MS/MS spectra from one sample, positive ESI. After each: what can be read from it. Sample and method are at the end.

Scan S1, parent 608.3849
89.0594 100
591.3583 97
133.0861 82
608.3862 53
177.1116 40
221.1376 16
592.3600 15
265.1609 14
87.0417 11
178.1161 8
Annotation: Level 3: C26H54O14 | [M+NH4]+ | HO-PEG13-OH or isomer | OCCOCCOCCOCCOCCOCCOCCOCCOCCOCCOCCOCCOCCO. RT = 2.1 min.
Peaks:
- 89.0594 C4H9O2+
- 133.0861 C6H13O3+
- 177.1116 C8H17O4+
- 221.1376 C10H21O5+
- 608.3862 C26H58NO14+ (precursor)

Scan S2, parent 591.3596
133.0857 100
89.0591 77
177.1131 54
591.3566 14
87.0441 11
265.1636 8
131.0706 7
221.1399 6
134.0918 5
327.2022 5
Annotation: C26H54O14, seen as [M+H]+; assigned to HO-PEG13-OH, OCCOCCOCCOCCOCCOCCOCCOCCOCCOCCOCCOCCOCCO. Class: Organooxygen compounds. Estimated probability 0.93. RT = 2.0 min.
Peaks:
- 87.0441 C4H7O2+
- 89.0591 C4H9O2+
- 131.0706 C6H11O3+
- 133.0857 C6H13O3+
- 265.1636 C12H25O6+
- 327.2022 C14H31O8+
- 591.3566 C26H55O14+ (precursor)
Candidates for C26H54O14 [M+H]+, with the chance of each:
- HO-PEG13-OH, OCCOCCOCCOCCOCCOCCOCCOCCOCCOCCOCCOCCOCCO: 93%
- not listed: 7%

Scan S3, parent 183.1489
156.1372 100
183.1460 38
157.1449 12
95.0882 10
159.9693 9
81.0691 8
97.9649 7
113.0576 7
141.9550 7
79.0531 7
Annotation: Ion C10H19N2O+, likely [M+H]+ of C10H18N2O; structure open. Estimated probability 0.93. RT = 3.1 min.
Peaks:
- 79.0531 C6H7+ loss of C4H12N2O
- 81.0691 C6H9+ loss of C4H10N2O
- 156.1372 C9H18NO+ loss of HCN
Candidates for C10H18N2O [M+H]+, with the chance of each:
- 2-methyl-2-(oxolan-2-ylmethylamino)butanenitrile, CCC(C)(C#N)NCC1CCCO1: 4%
- 2-(oxolan-2-ylmethylamino)pentanenitrile, CCCC(C#N)NCC1CCCO1: 3%
- CN(CC1CCCO1)C(C)(C)C#N: 3%
- not listed: 90%

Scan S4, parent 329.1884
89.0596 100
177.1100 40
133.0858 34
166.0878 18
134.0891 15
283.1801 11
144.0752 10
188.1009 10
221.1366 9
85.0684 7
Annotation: Not annotated. RT = 2.3 min

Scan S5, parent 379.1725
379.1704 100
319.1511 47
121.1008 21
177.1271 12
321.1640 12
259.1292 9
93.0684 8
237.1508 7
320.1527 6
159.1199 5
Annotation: Ion C18H28NaO7+, likely [M+Na]+ of C18H28O7; structure open. Estimated probability 0.95. RT = 3.1 min.
Peaks:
- 121.1008 C9H13+
- 177.1271 C12H17O+
- 259.1292 C14H20NaO3+ loss of C4H8O4
- 319.1511 C16H24NaO5+ loss of C2H4O2
- 379.1704 C18H28NaO7+ (precursor)

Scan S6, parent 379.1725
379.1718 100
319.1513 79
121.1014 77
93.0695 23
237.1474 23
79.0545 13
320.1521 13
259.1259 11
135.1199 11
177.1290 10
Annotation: Ion C18H28NaO7+, likely [M+Na]+ of C18H28O7; structure open. Class: Carboxylic acids and derivatives. Estimated probability 0.95. RT = 3.1 min.
Peaks:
- 79.0545 C6H7+
- 93.0695 C7H9+
- 121.1014 C9H13+
- 237.1474 C14H21O3+ loss of C4H7NaO4
- 319.1513 C16H24NaO5+ loss of C2H4O2
- 379.1718 C18H28NaO7+ (precursor)

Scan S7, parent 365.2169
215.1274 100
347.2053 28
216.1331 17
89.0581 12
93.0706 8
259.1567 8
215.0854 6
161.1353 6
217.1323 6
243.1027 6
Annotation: Ion C17H33O8+, likely [M+H]+ of C17H32O8; structure open. Estimated probability 0.91. RT = 2.7 min.
Peaks:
- 93.0706 C7H9+
- 215.1274 C11H19O4+ loss of C6H14O4
- 347.2053 C17H31O7+ loss of H2O

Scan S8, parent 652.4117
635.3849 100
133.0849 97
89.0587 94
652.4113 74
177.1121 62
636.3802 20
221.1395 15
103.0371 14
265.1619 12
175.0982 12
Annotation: Level 3: C28H58O15 | [M+NH4]+ | HO-PEG14-OH or isomer | OCCOCCOCCOCCOCCOCCOCCOCCOCCOCCOCCOCCOCCOCCO. RT = 2.3 min.
Peaks:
- 89.0587 C4H9O2+
- 133.0849 C6H13O3+
- 175.0982 C11H13NO+•
- 177.1121 C8H17O4+
- 221.1395 C10H21O5+
- 635.3849 C28H59O15+ loss of NH3
- 652.4113 C28H62NO15+ (precursor)

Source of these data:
Species: Homo sapiens
MS platform: maXis
Material: feces (swab extract)
Extract: 90% ethanol
Data set: AMG 500 09202016
